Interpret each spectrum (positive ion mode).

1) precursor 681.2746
221.0904   24% = C6H15FN2NaO4+,
226.0984   27% = C15H14O2+•,
299.1367   100%,
300.1403   27%,
317.1205   22%,
335.1221   21%,
357.0037   21%,
381.0116   27%,
429.1650   73%,
430.1762   23% = C28H25NNaO2+
Call: Best structure, with high confidence: Paroxetine, Fc1ccc(C2CCNCC2COc2ccc3c(c2)OCO3)cc1 (C19H20FNO3, [2M+Na]+). Likely class: Piperidines. Another ion of the same compound would help confirm this. Eluted at 284 s.

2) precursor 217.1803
81.0684   19%,
83.0861   29% = C6H11+,
93.0690   12% = C7H9+,
95.0859   23% = C7H11+,
121.1009   34% = C9H13+ (loss of C3H12O3),
125.0977   12%,
151.9405   20%,
163.1483   100% = C12H19+ (loss of 3 H2O),
181.1578   61% = C12H21O+ (loss of 2 H2O),
199.1644   15%
Call: C12H25O3+; most likely C12H24O3 as [M+H]+. No structure assigned. Eluted at 697 s.

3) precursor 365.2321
95.0837   9%,
147.0799   11% = C10H11O+,
299.2050   23%,
311.1985   11%,
317.2085   16%,
329.2104   94% = C21H29O3+ (loss of 2 H2O),
330.2133   9%,
347.2206   100% = C21H31O4+ (loss of H2O),
348.2255   12%,
365.2318   15% = C21H33O5+ (precursor)
Call: The ion is C21H33O5+. Eluted at 257 s.
Candidates for C21H32O5 [M+H]+, with the chance of each: Tetrahydrocortisone, CC12CCC(O)CC1CCC1C2C(=O)CC2(C)C1CCC2(O)C(=O)CO (0.26); other (0.74)

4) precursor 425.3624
85.0281   8% = C4H5O2+,
107.0821   10%,
125.0950   12% = C8H13O+,
139.1096   9%,
247.2444   10%,
287.1802   9%,
389.3419   100% = C26H45O2+ (loss of 2 H2O),
393.7617   8%,
407.3529   38% = C26H47O3+ (loss of H2O),
423.3185   9%
Call: The ion is C26H49O4+. Eluted at 573 s.

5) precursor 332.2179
86.0965   14% = C5H12N+,
132.1025   12% = C6H14NO2+,
173.1285   100% = C8H17N2O2+,
174.1320   11%,
201.1234   68% = C9H17N2O3+,
202.1276   4%,
245.1874   8%
Call: C15H30N3O5+; most likely C15H29N3O5 as [M+H]+. No structure assigned. Likely class: Carboxylic acids and derivatives. Eluted at 181 s.
Candidates for C15H29N3O5 [M+H]+, with the chance of each: Ser-Leu-Leu, CC(C)CC(NC(=O)C(CC(C)C)NC(=O)C(N)CO)C(=O)O (0.23); Ser-Leu-Ile, CCC(C)C(NC(=O)C(CC(C)C)NC(=O)C(N)CO)C(=O)O (0.09); Ser-Ile-Leu, CCC(C)C(NC(=O)C(N)CO)C(=O)NC(CC(C)C)C(=O)O (0.07); Ser-Ile-Ile, CCC(C)C(NC(=O)C(NC(=O)C(N)CO)C(C)CC)C(=O)O (0.05); other (0.56)

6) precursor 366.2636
85.0281   54% = C4H5O2+,
95.0847   7% = C7H11+,
107.0861   7% = C8H11+,
121.0607   9%,
144.1022   12% = C7H14NO2+,
145.1051   13%,
325.0604   9%,
332.1458   7%,
348.2245   7%,
366.2654   100% = C21H36NO4+ (precursor)
Call: The ion is C21H36NO4+. Eluted at 358 s.

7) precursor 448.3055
145.1027   17%,
199.1494   9%,
309.2565   39% = C23H33+,
310.2635   10%,
337.2528   12% = C24H33O+,
355.2624   32% = C24H35O2+ (loss of C2H7NO3),
356.2705   10% = C24H36O2+•,
373.2726   17% = C24H37O3+ (loss of C2H5NO2),
430.2980   21%,
448.3060   100% = C26H42NO5+ (precursor)
Call: C26H42NO5+; most likely C26H41NO5 as [M+H]+. No structure assigned. Likely class: Steroids and steroid derivatives. Eluted at 348 s.
Candidates for C26H41NO5 [M+H]+, with the chance of each: CC(CCC(=O)NCC(=O)O)C1CCC2C3CCC4CC(O)CCC4(C)C3CC(=O)C12C (in silico) (0.15); 7-oxo-glycolithocholate, CC(CCC(=O)NCC(=O)O)C1CCC2C3C(=O)CC4CC(O)CCC4(C)C3CCC12C (0.03); other (0.82)

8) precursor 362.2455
82.0648   23% = C5H8N+,
93.0708   13% = C7H9+,
132.0694   12%,
184.0722   13% = C5H15NO4P+,
191.1034   12%,
251.1785   16%,
262.2544   14%,
264.2691   100% = C18H34N+ (loss of H3PO4),
265.2858   15%,
362.2410   38% = C18H37NO4P+ (precursor)
Call: The ion is C18H37NO4P+. Likely class: Organic phosphoric acids and derivatives. Eluted at 415 s.

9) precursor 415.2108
87.0432   5% = C4H7O2+,
93.0691   4% = C7H9+,
107.0870   7%,
119.0856   100% = C9H11+,
120.0895   10%,
135.0828   18%,
203.0717   5%,
319.2195   7%,
397.3065   6%,
413.2282   12%
Call: The ion is C24H31O6+. Eluted at 403 s.
Candidates for C24H30O6 [M+H]+, with the chance of each: Austinoneol, C=C1C2(C)CC3=C(C)C4(C=CC(=O)OC4(C)C)CCC3(C)C1(C(=O)OC)C(=O)C2O (0.20); other (0.80)

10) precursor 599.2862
104.1054   7%,
240.1245   8%,
255.1412   6%,
271.1382   6%,
313.1552   100% = C18H21N2O3+,
314.1603   21%,
341.3056   33%,
342.3026   6%,
343.3167   5%,
490.9666   6%
Call: The ion is C34H39N4O6+. Eluted at 515 s.
Candidates for C34H38N4O6 [M+H]+, with the chance of each: C=CC1=C(C)C(=O)NC1=Cc1[nH]c(C(C)c2[nH]c(C=C3NC(=O)C(C)=C3C=C)c(C)c2CCC(=O)O)c(CCC(=O)O)c1C (0.14); COc1cc(-c2ccc(N(C)CCN(C)c3ccc(-c4cc(OC)c(C(C)=O)c(OC)c4)nc3)cn2)cc(OC)c1C(C)=O (0.07); C=CC1=C(C)C(=O)NC1=CC1=NC(C(C)c2[nH]c(C=C3NC(=O)C(C)=C3C=C)c(C)c2CCC(=O)O)C(CCC(=O)O)=C1C (0.04); other (0.75)

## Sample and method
Sample origin: Homo sapiens
Acquired on: maXis 4G
Study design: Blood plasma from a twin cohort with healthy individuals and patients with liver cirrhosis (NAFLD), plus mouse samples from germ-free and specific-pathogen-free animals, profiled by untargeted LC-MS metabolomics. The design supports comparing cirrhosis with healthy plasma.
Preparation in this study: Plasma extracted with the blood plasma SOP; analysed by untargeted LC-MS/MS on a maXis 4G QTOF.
Clinical group: healthy
Material: blood plasma
Dataset: Nobel twin study blood plasma
Tags: blood, serum, twins, NAFLD, Cirrhosis
Accession: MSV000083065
